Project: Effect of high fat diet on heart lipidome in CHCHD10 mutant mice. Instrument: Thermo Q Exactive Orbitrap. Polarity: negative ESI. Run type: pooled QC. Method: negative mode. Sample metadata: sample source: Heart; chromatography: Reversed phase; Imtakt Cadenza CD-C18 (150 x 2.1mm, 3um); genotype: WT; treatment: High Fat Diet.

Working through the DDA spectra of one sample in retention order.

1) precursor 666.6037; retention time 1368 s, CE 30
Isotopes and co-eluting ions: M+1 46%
620.598 ... 100.00% C40H78NO3- (loss of CH2O2)
364.359 ... 69.48% C24H46NO-
387.664 ... 15.53%
588.578 ... 15.43%
275.193 ... 15.04%
397.099 ... 14.51%
529.951 ... 14.42%
364.047 ... 13.85%
95.000 ... 13.62%
566.343 ... 13.53%
259.204 ... 12.61%
70.941 ... 11.03%
57.032 ... 10.85%
Result: Ion formula C41H80NO5-; adduct and structure open. Likely class: Sphingolipids.

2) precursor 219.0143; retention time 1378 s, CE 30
129.019 ... 100.00% C5H5O4- (loss of C2H2O4)
111.009 ... 75.24% C5H3O3- (loss of C2H4O5)
71.014 ... 62.40% C3H3O2- (loss of C4H4O6)
99.009 ... 60.06% C4H3O3- (loss of C3H4O5)
57.034 ... 48.78% C3H5O- (loss of C4H2O7)
83.014 ... 12.77% C4H3O2- (loss of C3H4O6)
73.029 ... 10.14% C3H5O2- (loss of C4H2O6)
Result: Ion formula C7H7O8-; adduct and structure open.

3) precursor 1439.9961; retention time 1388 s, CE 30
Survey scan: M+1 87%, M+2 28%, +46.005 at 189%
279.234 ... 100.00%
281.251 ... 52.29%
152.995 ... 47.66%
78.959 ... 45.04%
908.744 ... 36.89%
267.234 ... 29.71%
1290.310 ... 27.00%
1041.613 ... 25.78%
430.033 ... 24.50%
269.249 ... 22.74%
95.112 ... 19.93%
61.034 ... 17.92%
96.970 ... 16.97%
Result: No annotation.

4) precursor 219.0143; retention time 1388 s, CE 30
129.019 ... 100.00% C5H5O4- (loss of C2H2O4)
71.014 ... 71.92% C3H3O2- (loss of C4H4O6)
111.009 ... 65.58% C5H3O3- (loss of C2H4O5)
99.009 ... 56.64% C4H3O3- (loss of C3H4O5)
57.034 ... 52.88% C3H5O- (loss of C4H2O7)
85.029 ... 24.12% C4H5O2- (loss of C3H2O6)
73.029 ... 19.21% C3H5O2- (loss of C4H2O6)
83.014 ... 18.93% C4H3O2- (loss of C3H4O6)
67.034 ... 12.54%
75.001 ... 11.25%
142.998 ... 10.58% C5H3O5- (loss of C2H4O3)
101.024 ... 10.36% C4H5O3- (loss of C3H2O5)
51.946 ... 8.24%
Result: Ion formula C7H7O8-; adduct and structure open.

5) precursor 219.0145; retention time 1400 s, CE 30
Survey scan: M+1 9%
129.019 ... 100.00% C5H5O4- (loss of C2H2O4)
71.014 ... 80.27% C3H3O2- (loss of C4H4O6)
111.009 ... 61.38% C5H3O3- (loss of C2H4O5)
99.009 ... 29.32% C4H3O3- (loss of C3H4O5)
57.034 ... 26.73% C3H5O- (loss of C4H2O7)
85.030 ... 25.27% C4H5O2- (loss of C3H2O6)
173.008 ... 19.51% C6H5O6- (loss of CH2O2)
159.894 ... 13.89%
73.029 ... 12.96% C3H5O2- (loss of C4H2O6)
Result: Ion formula C7H7O8-; adduct and structure open.

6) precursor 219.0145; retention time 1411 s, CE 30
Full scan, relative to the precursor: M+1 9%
129.019 ... 100.00% C5H5O4- (loss of C2H2O4)
111.009 ... 83.79% C5H3O3- (loss of C2H4O5)
99.008 ... 82.23% C4H3O3- (loss of C3H4O5)
57.034 ... 75.93% C3H5O- (loss of C4H2O7)
71.013 ... 66.89% C3H3O2- (loss of C4H4O6)
85.029 ... 28.56% C4H5O2- (loss of C3H2O6)
83.014 ... 20.24% C4H3O2- (loss of C3H4O6)
178.990 ... 19.81%
159.894 ... 17.96%
143.036 ... 14.16%
106.891 ... 13.54%
58.908 ... 12.08%
Result: Ion formula C7H7O8-; adduct and structure open.

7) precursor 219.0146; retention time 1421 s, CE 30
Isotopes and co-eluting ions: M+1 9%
129.020 ... 100.00% C5H5O4- (loss of C2H2O4)
111.009 ... 64.50% C5H3O3- (loss of C2H4O5)
57.034 ... 51.76% C3H5O- (loss of C4H2O7)
71.014 ... 50.93% C3H3O2- (loss of C4H4O6)
99.008 ... 41.11% C4H3O3- (loss of C3H4O5)
159.894 ... 23.66%
85.029 ... 23.08% C4H5O2- (loss of C3H2O6)
198.983 ... 14.61%
142.898 ... 12.46%
73.029 ... 10.34% C3H5O2- (loss of C4H2O6)
57.898 ... 8.11%
Result: Ion formula C7H7O8-; adduct and structure open.

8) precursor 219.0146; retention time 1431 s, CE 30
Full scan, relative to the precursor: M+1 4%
129.019 ... 100.00% C5H5O4- (loss of C2H2O4)
99.009 ... 69.92% C4H3O3- (loss of C3H4O5)
111.009 ... 65.82% C5H3O3- (loss of C2H4O5)
57.034 ... 54.20% C3H5O- (loss of C4H2O7)
71.014 ... 26.76% C3H3O2- (loss of C4H4O6)
73.029 ... 23.29% C3H5O2- (loss of C4H2O6)
83.014 ... 22.61% C4H3O2- (loss of C3H4O6)
85.029 ... 22.51% C4H5O2- (loss of C3H2O6)
85.063 ... 11.78%
195.200 ... 11.47%
211.840 ... 11.11%
Result: Ion formula C7H7O8-; adduct and structure open.

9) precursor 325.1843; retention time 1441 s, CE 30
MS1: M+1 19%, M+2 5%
325.184 ... 100.00% C18H29O3S- (precursor)
183.012 ... 7.01% C8H7O3S- (loss of C10H22)
184.020 ... 0.69%
245.128 ... 0.60%
230.912 ... 0.51%
Result: Ion C18H29O3S-, likely [M-H]- of C18H30O3S; structure open. Likely class: Benzene and substituted derivatives.
Ranked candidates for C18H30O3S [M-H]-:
  Dodecylbenzenesulfonic acid, CCCCCCCCCCCCc1ccc(S(=O)(=O)O)cc1 (0.44)
  4-dodecan-3-ylbenzenesulfonic acid, CCCCCCCCCC(CC)c1ccc(S(=O)(=O)O)cc1 (0.12)
  2-dodecylbenzenesulfonic acid, CCCCCCCCCCCCc1ccccc1S(=O)(=O)O (0.04)
  3-dodecylbenzenesulfonic acid, CCCCCCCCCCCCc1cccc(S(=O)(=O)O)c1 (0.03)
  4-dodecan-2-ylbenzenesulfonic acid, CCCCCCCCCCC(C)c1ccc(S(=O)(=O)O)cc1 (0.03)
  other (0.34)

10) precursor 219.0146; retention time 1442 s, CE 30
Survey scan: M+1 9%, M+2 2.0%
129.019 ... 100.00% C5H5O4- (loss of C2H2O4)
99.009 ... 97.12% C4H3O3- (loss of C3H4O5)
71.014 ... 91.75% C3H3O2- (loss of C4H4O6)
111.009 ... 83.30% C5H3O3- (loss of C2H4O5)
57.034 ... 72.75% C3H5O- (loss of C4H2O7)
85.029 ... 52.20% C4H5O2- (loss of C3H2O6)
159.893 ... 31.67%
83.014 ... 28.59% C4H3O2- (loss of C3H4O6)
73.029 ... 22.97% C3H5O2- (loss of C4H2O6)
142.159 ... 13.82%
157.886 ... 13.68%
Result: Ion formula C7H7O8-; adduct and structure open.

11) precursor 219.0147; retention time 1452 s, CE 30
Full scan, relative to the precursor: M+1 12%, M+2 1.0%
129.019 ... 100.00% C5H5O4- (loss of C2H2O4)
99.008 ... 80.37% C4H3O3- (loss of C3H4O5)
71.014 ... 72.75% C3H3O2- (loss of C4H4O6)
111.009 ... 58.20% C5H3O3- (loss of C2H4O5)
158.893 ... 55.57%
57.034 ... 55.27% C3H5O- (loss of C4H2O7)
85.029 ... 25.51% C4H5O2- (loss of C3H2O6)
142.897 ... 21.06%
143.899 ... 16.89%
73.029 ... 16.78% C3H5O2- (loss of C4H2O6)
173.010 ... 14.25% C6H5O6- (loss of CH2O2)
159.894 ... 13.84%
157.885 ... 13.51%
96.864 ... 10.85%
164.137 ... 10.53%
Result: Ion formula C7H7O8-; adduct and structure open.

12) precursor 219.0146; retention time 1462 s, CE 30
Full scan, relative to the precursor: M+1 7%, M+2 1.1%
129.019 ... 100.00% C5H5O4- (loss of C2H2O4)
99.009 ... 88.48% C4H3O3- (loss of C3H4O5)
71.014 ... 70.26% C3H3O2- (loss of C4H4O6)
57.034 ... 62.99% C3H5O- (loss of C4H2O7)
111.009 ... 55.96% C5H3O3- (loss of C2H4O5)
85.029 ... 47.19% C4H5O2- (loss of C3H2O6)
158.893 ... 23.23%
133.991 ... 21.52%
83.014 ... 20.14% C4H3O2- (loss of C3H4O6)
142.899 ... 19.26%
184.976 ... 14.38%
143.899 ... 13.57%
73.029 ... 13.49% C3H5O2- (loss of C4H2O6)
71.053 ... 9.89%
122.152 ... 9.77%
71.058 ... 8.43%
Result: Ion formula C7H7O8-; adduct and structure open.

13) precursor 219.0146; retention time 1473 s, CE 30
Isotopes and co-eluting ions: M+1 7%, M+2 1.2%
129.019 ... 100.00% C5H5O4- (loss of C2H2O4)
71.014 ... 68.07% C3H3O2- (loss of C4H4O6)
99.009 ... 57.57% C4H3O3- (loss of C3H4O5)
57.034 ... 48.07% C3H5O- (loss of C4H2O7)
111.009 ... 41.65% C5H3O3- (loss of C2H4O5)
85.029 ... 19.20% C4H5O2- (loss of C3H2O6)
172.883 ... 16.83%
83.014 ... 16.46% C4H3O2- (loss of C3H4O6)
73.029 ... 16.26% C3H5O2- (loss of C4H2O6)
61.988 ... 14.72%
159.894 ... 14.69%
158.893 ... 10.80%
123.154 ... 9.16%
143.899 ... 7.83%
Result: Ion formula C7H7O8-; adduct and structure open.

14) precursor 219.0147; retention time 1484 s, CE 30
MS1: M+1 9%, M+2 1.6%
111.009 ... 100.00% C5H3O3- (loss of C2H4O5)
129.019 ... 87.89% C5H5O4- (loss of C2H2O4)
71.014 ... 79.88% C3H3O2- (loss of C4H4O6)
99.009 ... 56.49% C4H3O3- (loss of C3H4O5)
57.034 ... 48.66% C3H5O- (loss of C4H2O7)
61.988 ... 21.67%
85.029 ... 20.56% C4H5O2- (loss of C3H2O6)
133.992 ... 17.98%
159.893 ... 14.09%
73.029 ... 12.16% C3H5O2- (loss of C4H2O6)
115.004 ... 11.31% C4H3O4- (loss of C3H4O4)
138.057 ... 10.97%
Result: Ion formula C7H7O8-; adduct and structure open.

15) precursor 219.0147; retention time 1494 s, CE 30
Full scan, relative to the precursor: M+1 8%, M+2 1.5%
111.009 ... 100.00% C5H3O3- (loss of C2H4O5)
129.019 ... 83.11% C5H5O4- (loss of C2H2O4)
71.014 ... 58.50% C3H3O2- (loss of C4H4O6)
57.034 ... 47.83% C3H5O- (loss of C4H2O7)
99.009 ... 47.19% C4H3O3- (loss of C3H4O5)
172.884 ... 23.18%
133.992 ... 21.52%
159.894 ... 20.62%
158.893 ... 19.67%
83.014 ... 16.19% C4H3O2- (loss of C3H4O6)
85.029 ... 15.80% C4H5O2- (loss of C3H2O6)
173.008 ... 14.49% C6H5O6- (loss of CH2O2)
61.988 ... 11.87%
56.925 ... 8.75%
Result: Ion formula C7H7O8-; adduct and structure open.

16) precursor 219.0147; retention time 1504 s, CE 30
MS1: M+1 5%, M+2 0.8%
129.019 ... 100.00% C5H5O4- (loss of C2H2O4)
99.009 ... 74.07% C4H3O3- (loss of C3H4O5)
71.014 ... 66.99% C3H3O2- (loss of C4H4O6)
111.009 ... 63.72% C5H3O3- (loss of C2H4O5)
57.034 ... 63.28% C3H5O- (loss of C4H2O7)
85.029 ... 22.13% C4H5O2- (loss of C3H2O6)
61.988 ... 20.83%
159.894 ... 18.32%
83.014 ... 18.29% C4H3O2- (loss of C3H4O6)
158.893 ... 14.90%
73.029 ... 12.54% C3H5O2- (loss of C4H2O6)
143.898 ... 12.02%
133.991 ... 11.89%
65.001 ... 10.80%
160.070 ... 10.58%
79.948 ... 10.43%
Result: Ion formula C7H7O8-; adduct and structure open.

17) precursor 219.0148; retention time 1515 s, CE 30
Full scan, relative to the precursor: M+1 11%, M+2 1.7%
129.020 ... 100.00% C5H5O4- (loss of C2H2O4)
111.009 ... 90.62% C5H3O3- (loss of C2H4O5)
71.014 ... 77.10% C3H3O2- (loss of C4H4O6)
99.009 ... 65.53% C4H3O3- (loss of C3H4O5)
57.034 ... 64.31% C3H5O- (loss of C4H2O7)
142.897 ... 22.31%
85.029 ... 22.29% C4H5O2- (loss of C3H2O6)
61.988 ... 21.25%
83.014 ... 20.31% C4H3O2- (loss of C3H4O6)
172.883 ... 16.54%
170.988 ... 16.27%
158.893 ... 15.89%
198.983 ... 13.84%
157.886 ... 12.28%
72.072 ... 10.81%
Result: Ion formula C7H7O8-; adduct and structure open.

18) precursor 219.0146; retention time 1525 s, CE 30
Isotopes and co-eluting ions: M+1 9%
129.019 ... 100.00% C5H5O4- (loss of C2H2O4)
111.009 ... 69.43% C5H3O3- (loss of C2H4O5)
71.014 ... 58.01% C3H3O2- (loss of C4H4O6)
99.009 ... 52.25% C4H3O3- (loss of C3H4O5)
57.034 ... 49.00% C3H5O- (loss of C4H2O7)
85.029 ... 21.35% C4H5O2- (loss of C3H2O6)
173.010 ... 17.14% C6H5O6- (loss of CH2O2)
61.988 ... 15.59%
172.884 ... 14.51%
159.893 ... 14.12%
83.014 ... 13.66% C4H3O2- (loss of C3H4O6)
133.991 ... 13.01%
186.888 ... 9.81%
141.099 ... 9.74%
190.071 ... 9.52%
146.074 ... 9.31%
81.911 ... 9.21%
Result: Ion formula C7H7O8-; adduct and structure open.

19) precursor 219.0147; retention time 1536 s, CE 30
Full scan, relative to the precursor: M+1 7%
111.009 ... 100.00% C5H3O3- (loss of C2H4O5)
71.014 ... 92.19% C3H3O2- (loss of C4H4O6)
129.019 ... 76.42% C5H5O4- (loss of C2H2O4)
99.009 ... 64.40% C4H3O3- (loss of C3H4O5)
57.034 ... 50.44% C3H5O- (loss of C4H2O7)
85.029 ... 45.51% C4H5O2- (loss of C3H2O6)
61.988 ... 23.97%
142.898 ... 21.62%
157.885 ... 19.13%
83.014 ... 14.42% C4H3O2- (loss of C3H4O6)
158.893 ... 13.68%
72.993 ... 11.87% C2HO3- (loss of C5H6O5)
186.888 ... 11.36%
102.872 ... 9.14%
Result: Ion formula C7H7O8-; adduct and structure open.

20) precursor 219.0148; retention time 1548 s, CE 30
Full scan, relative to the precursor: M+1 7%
111.009 ... 100.00% C5H3O3- (loss of C2H4O5)
71.014 ... 87.55% C3H3O2- (loss of C4H4O6)
129.019 ... 86.04% C5H5O4- (loss of C2H2O4)
99.009 ... 72.56% C4H3O3- (loss of C3H4O5)
57.034 ... 48.44% C3H5O- (loss of C4H2O7)
85.029 ... 18.40% C4H5O2- (loss of C3H2O6)
158.893 ... 17.61%
61.988 ... 17.11%
169.013 ... 14.31%
133.992 ... 13.05%
87.082 ... 12.78%
73.029 ... 12.56% C3H5O2- (loss of C4H2O6)
83.014 ... 11.15% C4H3O2- (loss of C3H4O6)
68.998 ... 10.82% C3HO2- (loss of C4H6O6)
Result: Ion formula C7H7O8-; adduct and structure open.

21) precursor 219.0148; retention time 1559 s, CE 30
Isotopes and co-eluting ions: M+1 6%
129.019 ... 100.00% C5H5O4- (loss of C2H2O4)
99.008 ... 77.05% C4H3O3- (loss of C3H4O5)
71.014 ... 62.16% C3H3O2- (loss of C4H4O6)
57.034 ... 57.28% C3H5O- (loss of C4H2O7)
111.009 ... 53.66% C5H3O3- (loss of C2H4O5)
85.029 ... 49.46% C4H5O2- (loss of C3H2O6)
158.893 ... 16.96%
186.889 ... 16.86%
83.014 ... 15.95% C4H3O2- (loss of C3H4O6)
61.988 ... 14.53%
172.883 ... 13.46%
133.992 ... 12.15%
142.898 ... 11.94%
75.070 ... 10.36%
73.029 ... 10.24% C3H5O2- (loss of C4H2O6)
120.142 ... 10.17%
56.942 ... 9.83%
83.936 ... 9.72%
Result: Ion formula C7H7O8-; adduct and structure open.

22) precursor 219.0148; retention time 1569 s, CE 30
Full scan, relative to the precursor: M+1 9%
129.019 ... 100.00% C5H5O4- (loss of C2H2O4)
71.014 ... 81.98% C3H3O2- (loss of C4H4O6)
111.009 ... 63.62% C5H3O3- (loss of C2H4O5)
99.009 ... 59.62% C4H3O3- (loss of C3H4O5)
57.034 ... 26.42% C3H5O- (loss of C4H2O7)
83.014 ... 18.42% C4H3O2- (loss of C3H4O6)
73.029 ... 17.94% C3H5O2- (loss of C4H2O6)
158.894 ... 16.53%
173.009 ... 16.41% C6H5O6- (loss of CH2O2)
172.882 ... 15.30%
85.029 ... 14.64% C4H5O2- (loss of C3H2O6)
142.898 ... 14.48%
188.096 ... 12.83%
61.988 ... 11.69%
67.019 ... 11.16% C4H3O- (loss of C3H4O7)
104.996 ... 10.82%
181.026 ... 10.48%
68.070 ... 10.31%
Result: Ion formula C7H7O8-; adduct and structure open.

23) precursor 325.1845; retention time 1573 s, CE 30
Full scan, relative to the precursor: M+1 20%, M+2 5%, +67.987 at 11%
325.184 ... 100.00% C18H29O3S- (precursor)
183.012 ... 7.73% C8H7O3S- (loss of C10H22)
197.029 ... 0.66% C9H9O3S- (loss of C9H20)
182.934 ... 0.53%
304.988 ... 0.51%
161.212 ... 0.51%
174.816 ... 0.50%
Result: Ion C18H29O3S-, likely [M-H]- of C18H30O3S; structure open. Likely class: Benzene and substituted derivatives.
Ranked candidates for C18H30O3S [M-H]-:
  4-dodecan-3-ylbenzenesulfonic acid, CCCCCCCCCC(CC)c1ccc(S(=O)(=O)O)cc1 (0.08)
  4-dodecan-6-ylbenzenesulfonic acid, CCCCCCC(CCCCC)c1ccc(S(=O)(=O)O)cc1 (0.08)
  4-dodecan-2-ylbenzenesulfonic acid, CCCCCCCCCCC(C)c1ccc(S(=O)(=O)O)cc1 (0.06)
  Dodecylbenzenesulfonic acid, CCCCCCCCCCCCc1ccc(S(=O)(=O)O)cc1 (0.05)
  other (0.73)

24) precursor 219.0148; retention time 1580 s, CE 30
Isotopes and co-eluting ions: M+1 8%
129.019 ... 100.00% C5H5O4- (loss of C2H2O4)
111.009 ... 63.48% C5H3O3- (loss of C2H4O5)
71.014 ... 54.98% C3H3O2- (loss of C4H4O6)
99.009 ... 34.33% C4H3O3- (loss of C3H4O5)
57.034 ... 33.50% C3H5O- (loss of C4H2O7)
159.894 ... 17.70%
83.014 ... 14.75% C4H3O2- (loss of C3H4O6)
158.894 ... 13.57%
85.030 ... 12.12% C4H5O2- (loss of C3H2O6)
73.029 ... 10.41% C3H5O2- (loss of C4H2O6)
127.052 ... 8.79%
61.988 ... 8.70%
122.957 ... 8.35%
138.070 ... 7.41%
Result: Ion formula C7H7O8-; adduct and structure open.

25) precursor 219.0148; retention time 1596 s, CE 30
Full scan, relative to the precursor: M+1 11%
129.019 ... 100.00% C5H5O4- (loss of C2H2O4)
111.009 ... 69.58% C5H3O3- (loss of C2H4O5)
99.009 ... 63.62% C4H3O3- (loss of C3H4O5)
57.034 ... 61.38% C3H5O- (loss of C4H2O7)
71.014 ... 61.04% C3H3O2- (loss of C4H4O6)
85.030 ... 28.83% C4H5O2- (loss of C3H2O6)
142.898 ... 23.65%
159.894 ... 18.35%
83.014 ... 16.98% C4H3O2- (loss of C3H4O6)
157.886 ... 15.20%
158.894 ... 12.94%
186.888 ... 12.03%
144.140 ... 11.73%
80.072 ... 11.20%
80.010 ... 10.16%
Result: Ion formula C7H7O8-; adduct and structure open.

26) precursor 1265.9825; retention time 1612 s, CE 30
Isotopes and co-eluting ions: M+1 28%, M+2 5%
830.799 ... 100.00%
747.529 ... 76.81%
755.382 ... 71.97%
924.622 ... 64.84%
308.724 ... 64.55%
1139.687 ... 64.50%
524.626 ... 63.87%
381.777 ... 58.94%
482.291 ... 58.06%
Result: Unknown.

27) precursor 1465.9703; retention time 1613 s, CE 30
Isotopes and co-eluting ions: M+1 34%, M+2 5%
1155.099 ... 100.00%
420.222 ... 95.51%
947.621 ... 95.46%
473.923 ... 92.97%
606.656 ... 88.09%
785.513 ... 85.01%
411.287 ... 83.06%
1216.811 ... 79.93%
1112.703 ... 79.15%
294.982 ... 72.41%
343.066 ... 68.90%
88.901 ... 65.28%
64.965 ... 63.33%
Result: Not annotated.

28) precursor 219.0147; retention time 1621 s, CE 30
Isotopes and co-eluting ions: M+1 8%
129.019 ... 100.00% C5H5O4- (loss of C2H2O4)
111.008 ... 79.20% C5H3O3- (loss of C2H4O5)
99.009 ... 76.17% C4H3O3- (loss of C3H4O5)
57.034 ... 67.63% C3H5O- (loss of C4H2O7)
71.014 ... 65.58% C3H3O2- (loss of C4H4O6)
159.894 ... 23.91%
85.029 ... 19.21% C4H5O2- (loss of C3H2O6)
Result: Ion formula C7H7O8-; adduct and structure open.

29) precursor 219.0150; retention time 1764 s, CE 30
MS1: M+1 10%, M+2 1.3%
129.019 ... 100.00% C5H5O4- (loss of C2H2O4)
71.014 ... 80.37% C3H3O2- (loss of C4H4O6)
111.009 ... 67.72% C5H3O3- (loss of C2H4O5)
99.009 ... 43.53% C4H3O3- (loss of C3H4O5)
57.034 ... 34.38% C3H5O- (loss of C4H2O7)
83.014 ... 29.81% C4H3O2- (loss of C3H4O6)
85.029 ... 18.15% C4H5O2- (loss of C3H2O6)
61.988 ... 13.67%
72.993 ... 13.04% C2HO3- (loss of C5H6O5)
173.010 ... 10.71% C6H5O6- (loss of CH2O2)
89.024 ... 9.84% C3H5O3- (loss of C4H2O5)
73.029 ... 9.40% C3H5O2- (loss of C4H2O6)
92.020 ... 9.33%
67.018 ... 8.64% C4H3O- (loss of C3H4O7)
110.954 ... 8.28%
Result: Ion formula C7H7O8-; adduct and structure open.

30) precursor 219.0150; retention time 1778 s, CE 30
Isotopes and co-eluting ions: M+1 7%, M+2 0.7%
129.020 ... 100.00% C5H5O4- (loss of C2H2O4)
71.014 ... 99.71% C3H3O2- (loss of C4H4O6)
111.009 ... 92.29% C5H3O3- (loss of C2H4O5)
57.034 ... 67.24% C3H5O- (loss of C4H2O7)
99.009 ... 61.91% C4H3O3- (loss of C3H4O5)
83.014 ... 25.32% C4H3O2- (loss of C3H4O6)
73.029 ... 20.23% C3H5O2- (loss of C4H2O6)
85.029 ... 20.08% C4H5O2- (loss of C3H2O6)
173.009 ... 16.13% C6H5O6- (loss of CH2O2)
184.980 ... 13.26%
133.092 ... 12.99%
138.884 ... 12.21%
68.998 ... 11.71% C3HO2- (loss of C4H6O6)
96.918 ... 11.23%
67.018 ... 11.06% C4H3O- (loss of C3H4O7)
61.988 ... 10.06%
Result: Ion formula C7H7O8-; adduct and structure open.

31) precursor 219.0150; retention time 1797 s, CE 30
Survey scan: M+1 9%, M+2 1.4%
129.020 ... 100.00% C5H5O4- (loss of C2H2O4)
111.009 ... 81.93% C5H3O3- (loss of C2H4O5)
71.014 ... 63.33% C3H3O2- (loss of C4H4O6)
57.034 ... 58.11% C3H5O- (loss of C4H2O7)
99.009 ... 56.05% C4H3O3- (loss of C3H4O5)
85.029 ... 23.01% C4H5O2- (loss of C3H2O6)
83.014 ... 14.45% C4H3O2- (loss of C3H4O6)
178.814 ... 12.96%
Result: Ion formula C7H7O8-; adduct and structure open.
